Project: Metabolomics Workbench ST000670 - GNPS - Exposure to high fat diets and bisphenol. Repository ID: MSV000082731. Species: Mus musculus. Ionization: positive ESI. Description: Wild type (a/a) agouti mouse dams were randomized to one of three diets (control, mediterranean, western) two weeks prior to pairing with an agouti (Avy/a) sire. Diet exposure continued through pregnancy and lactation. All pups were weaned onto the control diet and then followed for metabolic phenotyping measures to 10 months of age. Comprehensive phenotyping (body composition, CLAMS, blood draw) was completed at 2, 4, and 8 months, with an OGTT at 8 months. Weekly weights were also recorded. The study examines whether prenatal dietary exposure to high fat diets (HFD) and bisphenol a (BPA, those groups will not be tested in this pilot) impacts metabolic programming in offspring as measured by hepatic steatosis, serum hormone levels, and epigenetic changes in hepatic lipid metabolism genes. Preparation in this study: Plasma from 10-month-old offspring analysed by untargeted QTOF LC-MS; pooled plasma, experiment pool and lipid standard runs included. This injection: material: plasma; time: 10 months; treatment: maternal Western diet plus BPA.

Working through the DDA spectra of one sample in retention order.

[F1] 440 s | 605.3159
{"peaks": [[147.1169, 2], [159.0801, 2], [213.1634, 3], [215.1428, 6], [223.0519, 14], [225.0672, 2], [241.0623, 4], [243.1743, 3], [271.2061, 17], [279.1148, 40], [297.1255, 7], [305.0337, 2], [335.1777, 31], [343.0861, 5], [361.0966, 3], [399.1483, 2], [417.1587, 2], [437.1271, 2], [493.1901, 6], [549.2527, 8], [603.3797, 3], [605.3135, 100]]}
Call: [M+H]+ of C33H50O6P2. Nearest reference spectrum Bis (2,4-di-tert-butylphenyl) pentaerythritol diphosphite, CC(C)(C)c1ccc(OP2OCC3(CO2)COP(Oc2ccc(C(C)(C)C)cc2C(C)(C)C)OC3)c(C(C)(C)C)c1; the fit is partial, so an isomer is as likely.
Peak assignments: m/z 605.3135 C33H51O6P2+ precursor | m/z 271.2061 C19H27O+ | m/z 243.1743 C17H23O+ | m/z 223.0519 C11H12O3P+ | m/z 215.1428 C15H19O+ | m/z 213.1634 C16H21+ | m/z 159.0801 C11H11O+

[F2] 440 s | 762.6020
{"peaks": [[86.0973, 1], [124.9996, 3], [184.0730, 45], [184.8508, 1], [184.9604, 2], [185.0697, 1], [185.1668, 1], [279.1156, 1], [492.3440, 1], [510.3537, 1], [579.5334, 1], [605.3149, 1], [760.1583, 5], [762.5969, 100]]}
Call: Fragments are those of a phosphatidylcholine. Mass fits PC 34:0, C42H84NO8P, as [M+H]+. Sum composition; the individual chains are not resolved.
Peak assignments: m/z 762.5969 C42H85NO8P+ precursor | m/z 184.0730 C5H15NO4P+ | m/z 124.9996 C2H6O4P+

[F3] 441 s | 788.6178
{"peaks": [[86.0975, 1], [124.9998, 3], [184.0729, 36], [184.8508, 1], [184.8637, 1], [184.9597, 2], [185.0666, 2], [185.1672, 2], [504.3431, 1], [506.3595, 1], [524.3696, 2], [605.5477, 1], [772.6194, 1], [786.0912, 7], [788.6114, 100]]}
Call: Lipid: PC 36:1 (C44H86NO8P, [M+H]+). Only the total of carbons and double bonds is known.
Peak assignments: m/z 788.6114 C44H87NO8P+ precursor | m/z 524.3696 C26H55NO7P+ | m/z 184.0729 C5H15NO4P+ | m/z 124.9998 C2H6O4P+

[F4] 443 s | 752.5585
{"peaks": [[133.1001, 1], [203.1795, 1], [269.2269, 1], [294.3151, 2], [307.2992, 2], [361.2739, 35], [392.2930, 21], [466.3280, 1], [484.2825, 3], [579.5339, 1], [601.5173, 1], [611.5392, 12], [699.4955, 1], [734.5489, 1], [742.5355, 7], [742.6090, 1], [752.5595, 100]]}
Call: [M+H]+ of PE O-38:5, C43H78NO7P. Confidence 0.98.
Peak assignments: m/z 752.5595 C43H79NO7P+ precursor | m/z 611.5392 C41H71O3+ | m/z 484.2825 C25H43NO6P+ | m/z 361.2739 C23H37O3+ | m/z 307.2992 C21H39O+ | m/z 294.3151 C20H40N+

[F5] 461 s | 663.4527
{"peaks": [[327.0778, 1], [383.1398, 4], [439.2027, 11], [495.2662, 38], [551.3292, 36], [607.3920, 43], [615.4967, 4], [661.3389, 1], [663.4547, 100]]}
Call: Putatively Tris(2,4-di-tert-butylphenyl)phosphate (C42H63O4P, [M+H]+): CC(C)(C)c1ccc(OP(=O)(Oc2ccc(C(C)(C)C)cc2C(C)(C)C)Oc2ccc(C(C)(C)C)cc2C(C)(C)C)c(C(C)(C)C)c1.
Peak assignments: m/z 663.4547 C42H64O4P+ precursor | m/z 607.3920 C38H56O4P+ (C4H8 lost) | m/z 551.3292 C34H48O4P+ | m/z 495.2662 C30H40O4P+ | m/z 439.2027 C26H32O4P+ | m/z 383.1398 C22H24O4P+

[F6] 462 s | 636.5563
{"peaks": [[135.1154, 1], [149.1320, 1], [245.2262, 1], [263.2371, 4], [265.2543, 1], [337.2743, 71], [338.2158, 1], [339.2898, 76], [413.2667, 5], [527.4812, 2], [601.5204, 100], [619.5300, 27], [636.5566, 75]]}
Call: Level 3: DG 18:1_18:2 | C39H70O5 | [M+NH4]+.
Peak assignments: m/z 636.5566 C39H74NO5+ precursor | m/z 619.5300 C39H71O5+ (NH3 lost) | m/z 601.5204 C39H69O4+ (H2O + NH3 lost) | m/z 339.2898 C21H39O3+ | m/z 337.2743 C21H37O3+

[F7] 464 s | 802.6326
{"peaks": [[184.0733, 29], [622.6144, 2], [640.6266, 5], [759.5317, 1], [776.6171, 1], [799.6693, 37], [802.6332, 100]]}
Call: Level 3: PC 37:1 | C45H88NO8P | [M+H]+. Only the total of carbons and double bonds is known.
Peak assignments: m/z 802.6332 C45H89NO8P+ precursor | m/z 640.6266 C40H82NO4+ | m/z 622.6144 C40H80NO3+ | m/z 184.0733 C5H15NO4P+

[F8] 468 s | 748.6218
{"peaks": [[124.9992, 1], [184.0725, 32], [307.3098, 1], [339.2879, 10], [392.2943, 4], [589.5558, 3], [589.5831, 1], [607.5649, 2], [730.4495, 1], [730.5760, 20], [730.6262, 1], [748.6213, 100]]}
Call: Lipid: PC O-34:0 (C42H86NO7P, [M+H]+). Sum composition; the individual chains are not resolved.
Peak assignments: m/z 748.6213 C42H87NO7P+ precursor | m/z 607.5649 C39H75O4+ | m/z 589.5558 C39H73O3+ | m/z 339.2879 C21H39O3+ | m/z 184.0725 C5H15NO4P+

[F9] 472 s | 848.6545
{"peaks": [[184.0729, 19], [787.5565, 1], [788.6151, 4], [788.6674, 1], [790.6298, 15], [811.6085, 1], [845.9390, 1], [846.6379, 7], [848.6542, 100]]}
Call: [M+H]+ of PC O-42:6, C50H90NO7P (rule-based lipid annotation).
Peak assignments: m/z 848.6542 C50H91NO7P+ precursor | m/z 184.0729 C5H15NO4P+

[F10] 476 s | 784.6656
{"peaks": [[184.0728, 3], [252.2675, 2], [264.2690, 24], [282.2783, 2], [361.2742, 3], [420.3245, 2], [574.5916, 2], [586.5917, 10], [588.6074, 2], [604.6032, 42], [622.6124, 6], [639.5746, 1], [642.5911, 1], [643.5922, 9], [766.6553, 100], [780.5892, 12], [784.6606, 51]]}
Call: Ion C46H90NO8+, likely [M+H]+ of C46H89NO8; structure open. Confidence 1.00.
Peak assignments: m/z 784.6606 C46H90NO8+ precursor | m/z 766.6553 C46H88NO7+ (H2O lost) | m/z 643.5922 C39H79O6+ | m/z 622.6124 C40H80NO3+ | m/z 604.6032 C40H78NO2+ | m/z 586.5917 C40H76NO+ | m/z 264.2690 C18H34N+

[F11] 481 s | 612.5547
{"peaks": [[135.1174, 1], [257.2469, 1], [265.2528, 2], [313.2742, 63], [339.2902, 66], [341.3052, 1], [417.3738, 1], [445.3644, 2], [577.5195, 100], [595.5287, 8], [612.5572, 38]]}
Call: diacylglycerol; DG 16:0_18:1; C37H70O5; [M+NH4]+. Double-bond positions are not determined.
Peak assignments: m/z 612.5572 C37H74NO5+ precursor | m/z 595.5287 C37H71O5+ (NH3 lost) | m/z 577.5195 C37H69O4+ (H2O + NH3 lost) | m/z 339.2902 C21H39O3+ | m/z 313.2742 C19H37O3+

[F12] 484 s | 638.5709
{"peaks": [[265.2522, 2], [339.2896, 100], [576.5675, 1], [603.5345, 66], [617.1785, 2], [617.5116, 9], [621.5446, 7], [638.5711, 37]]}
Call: Lipid: DG 18:1_18:1 (C39H72O5, [M+NH4]+). Chain lengths come from the fragments; sn-positions and double-bond positions are open.
Peak assignments: m/z 638.5711 C39H76NO5+ precursor | m/z 621.5446 C39H73O5+ (NH3 lost) | m/z 603.5345 C39H71O4+ (H2O + NH3 lost) | m/z 339.2896 C21H39O3+

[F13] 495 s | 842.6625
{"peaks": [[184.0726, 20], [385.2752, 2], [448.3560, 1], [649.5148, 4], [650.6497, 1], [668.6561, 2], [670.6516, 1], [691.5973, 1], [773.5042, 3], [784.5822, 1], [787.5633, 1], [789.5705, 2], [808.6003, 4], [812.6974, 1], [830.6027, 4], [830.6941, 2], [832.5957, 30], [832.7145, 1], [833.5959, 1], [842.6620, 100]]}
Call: PC 40:2, C48H92NO8P, [M+H]+; phosphatidylcholine by its class-specific fragments. Only the total of carbons and double bonds is known.
Peak assignments: m/z 842.6620 C48H93NO8P+ precursor | m/z 668.6561 C42H86NO4+ | m/z 649.5148 C36H74O7P+ | m/z 385.2752 C25H37O3+ | m/z 184.0726 C5H15NO4P+

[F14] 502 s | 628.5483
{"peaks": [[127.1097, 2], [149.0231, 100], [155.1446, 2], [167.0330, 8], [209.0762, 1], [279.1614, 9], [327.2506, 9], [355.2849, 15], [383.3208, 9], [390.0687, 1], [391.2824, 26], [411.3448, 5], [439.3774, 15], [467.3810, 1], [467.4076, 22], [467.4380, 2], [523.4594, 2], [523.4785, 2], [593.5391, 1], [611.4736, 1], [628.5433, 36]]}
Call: Lipid: TG 34:0 (C37H70O6, [M+NH4]+). Sum composition; the individual chains are not resolved.
Peak assignments: m/z 467.4076 C29H55O4+ | m/z 439.3774 C27H51O4+ | m/z 411.3448 C25H47O4+ | m/z 355.2849 C21H39O4+ | m/z 327.2506 C19H35O4+ | m/z 167.0330 C8H7O4+ | m/z 149.0231 C8H5O3+

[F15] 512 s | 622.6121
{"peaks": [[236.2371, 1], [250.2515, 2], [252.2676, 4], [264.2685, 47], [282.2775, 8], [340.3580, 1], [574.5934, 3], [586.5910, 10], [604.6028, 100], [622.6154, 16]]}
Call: Cer 18:1;O2/22:0, C40H79NO3, [M+H]+; ceramide by its class-specific fragments. Double-bond positions are not determined.
Peak assignments: m/z 622.6154 C40H80NO3+ precursor | m/z 604.6028 C40H78NO2+ (H2O lost) | m/z 586.5910 C40H76NO+ (2 H2O lost) | m/z 282.2775 C18H36NO+ | m/z 264.2685 C18H34N+

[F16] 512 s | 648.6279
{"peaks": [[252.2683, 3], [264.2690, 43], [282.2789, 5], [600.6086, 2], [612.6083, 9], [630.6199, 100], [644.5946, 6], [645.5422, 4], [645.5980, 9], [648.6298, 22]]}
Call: Lipid: Cer 18:1;O2/24:1 (C42H81NO3, [M+H]+). Double-bond positions are not determined.
Peak assignments: m/z 648.6298 C42H82NO3+ precursor | m/z 630.6199 C42H80NO2+ (H2O lost) | m/z 612.6083 C42H78NO+ (2 H2O lost) | m/z 282.2789 C18H36NO+ | m/z 264.2690 C18H34N+

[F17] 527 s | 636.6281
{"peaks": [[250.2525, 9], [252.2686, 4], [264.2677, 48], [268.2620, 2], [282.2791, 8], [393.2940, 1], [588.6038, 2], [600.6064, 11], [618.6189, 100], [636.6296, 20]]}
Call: [M+H]+ of Cer 18:1;O2/23:0, C41H81NO3 (rule-based lipid annotation). Double-bond positions are not determined.
Peak assignments: m/z 636.6296 C41H82NO3+ precursor | m/z 618.6189 C41H80NO2+ (H2O lost) | m/z 600.6064 C41H78NO+ (2 H2O lost) | m/z 282.2791 C18H36NO+ | m/z 264.2677 C18H34N+ | m/z 252.2686 C17H34N+ | m/z 250.2525 C17H32N+

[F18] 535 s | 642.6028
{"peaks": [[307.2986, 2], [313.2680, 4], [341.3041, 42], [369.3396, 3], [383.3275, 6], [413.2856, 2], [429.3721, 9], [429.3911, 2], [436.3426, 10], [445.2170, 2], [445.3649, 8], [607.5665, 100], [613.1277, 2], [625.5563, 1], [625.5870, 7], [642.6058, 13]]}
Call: [M+NH4]+ of DG 18:0_18:0, C39H76O5 (rule-based lipid annotation). The spectrum gives chain length, not branching or attachment site.
Peak assignments: m/z 642.6058 C39H80NO5+ precursor | m/z 607.5665 C39H75O4+ (H2O + NH3 lost) | m/z 341.3041 C21H41O3+

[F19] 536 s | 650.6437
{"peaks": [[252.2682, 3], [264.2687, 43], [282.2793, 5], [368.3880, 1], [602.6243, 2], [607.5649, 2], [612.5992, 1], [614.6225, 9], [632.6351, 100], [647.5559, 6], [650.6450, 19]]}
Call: Head-group and chain ions give ceramide: Cer 18:1;O2/24:0, C42H83NO3, [M+H]+.
Peak assignments: m/z 650.6450 C42H84NO3+ precursor | m/z 632.6351 C42H82NO2+ (H2O lost) | m/z 614.6225 C42H80NO+ (2 H2O lost) | m/z 282.2793 C18H36NO+ | m/z 264.2687 C18H34N+

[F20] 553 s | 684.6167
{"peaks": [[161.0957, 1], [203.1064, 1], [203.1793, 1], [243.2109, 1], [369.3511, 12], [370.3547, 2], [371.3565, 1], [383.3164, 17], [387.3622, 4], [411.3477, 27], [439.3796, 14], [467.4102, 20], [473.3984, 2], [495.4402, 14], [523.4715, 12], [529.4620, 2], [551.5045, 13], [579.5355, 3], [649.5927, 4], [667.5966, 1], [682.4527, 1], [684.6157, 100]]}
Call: [M+NH4]+ of TG 38:0, C41H78O6 (rule-based lipid annotation). Sum composition; the individual chains are not resolved.
Peak assignments: m/z 684.6157 C41H82NO6+ precursor | m/z 579.5355 C37H71O4+ | m/z 551.5045 C35H67O4+ | m/z 523.4715 C33H63O4+ | m/z 495.4402 C31H59O4+ | m/z 467.4102 C29H55O4+ | m/z 439.3796 C27H51O4+ | m/z 411.3477 C25H47O4+ | m/z 383.3164 C23H43O4+ | m/z 369.3511 C27H45+

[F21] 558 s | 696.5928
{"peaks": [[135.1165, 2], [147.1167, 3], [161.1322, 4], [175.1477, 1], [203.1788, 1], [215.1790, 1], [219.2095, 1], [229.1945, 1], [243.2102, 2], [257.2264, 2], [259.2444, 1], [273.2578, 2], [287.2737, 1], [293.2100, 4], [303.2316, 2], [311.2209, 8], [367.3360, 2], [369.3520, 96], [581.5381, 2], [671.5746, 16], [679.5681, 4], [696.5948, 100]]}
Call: Ion C45H78NO4+, likely [M+NH4]+ of C45H74O4; structure open. Confidence 0.97.
Peak assignments: m/z 696.5948 C45H78NO4+ precursor | m/z 369.3520 C27H45+ | m/z 311.2209 C18H31O4+ | m/z 293.2100 C18H29O3+

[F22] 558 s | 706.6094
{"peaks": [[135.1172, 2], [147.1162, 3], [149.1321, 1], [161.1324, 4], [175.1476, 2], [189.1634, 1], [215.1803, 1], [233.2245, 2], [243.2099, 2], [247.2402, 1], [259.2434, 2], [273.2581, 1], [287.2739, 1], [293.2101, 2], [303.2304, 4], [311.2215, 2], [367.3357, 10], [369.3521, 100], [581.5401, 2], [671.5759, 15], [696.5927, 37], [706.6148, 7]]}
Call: [M+NH4]+ of CE 20:4;O, C47H76O3. Confidence 0.92.
Peak assignments: m/z 706.6148 C47H80NO3+ precursor | m/z 671.5759 C47H75O2+ (H2O + NH3 lost) | m/z 369.3521 C27H45+ | m/z 367.3357 C27H43+

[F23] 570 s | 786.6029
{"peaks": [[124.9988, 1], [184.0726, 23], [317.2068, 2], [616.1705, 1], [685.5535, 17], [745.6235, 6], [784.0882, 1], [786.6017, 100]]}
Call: Fragments are those of a phosphatidylcholine. Mass fits PC 36:2, C44H84NO8P, as [M+H]+. Sum composition; the individual chains are not resolved.
Peak assignments: m/z 786.6017 C44H85NO8P+ precursor | m/z 685.5535 C40H78O6P+ | m/z 184.0726 C5H15NO4P+

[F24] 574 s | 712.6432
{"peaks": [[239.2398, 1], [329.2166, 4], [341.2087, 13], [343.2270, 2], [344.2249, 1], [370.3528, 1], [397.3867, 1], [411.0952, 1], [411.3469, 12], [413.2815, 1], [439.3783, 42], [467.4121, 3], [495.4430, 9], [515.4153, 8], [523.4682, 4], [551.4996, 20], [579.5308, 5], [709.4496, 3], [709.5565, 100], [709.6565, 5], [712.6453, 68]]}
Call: Lipid: TG 40:0 (C43H82O6, [M+NH4]+). Only the total of carbons and double bonds is known.
Peak assignments: m/z 712.6453 C43H86NO6+ precursor | m/z 579.5308 C37H71O4+ | m/z 551.4996 C35H67O4+ | m/z 495.4430 C31H59O4+ | m/z 439.3783 C27H51O4+ | m/z 411.3469 C25H47O4+

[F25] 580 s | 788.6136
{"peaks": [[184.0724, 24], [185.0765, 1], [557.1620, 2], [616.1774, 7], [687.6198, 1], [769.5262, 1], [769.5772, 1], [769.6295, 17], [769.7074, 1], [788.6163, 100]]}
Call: Fragments are those of a phosphatidylcholine. Mass fits PC 36:1, C44H86NO8P, as [M+H]+.
Peak assignments: m/z 788.6163 C44H87NO8P+ precursor | m/z 184.0724 C5H15NO4P+
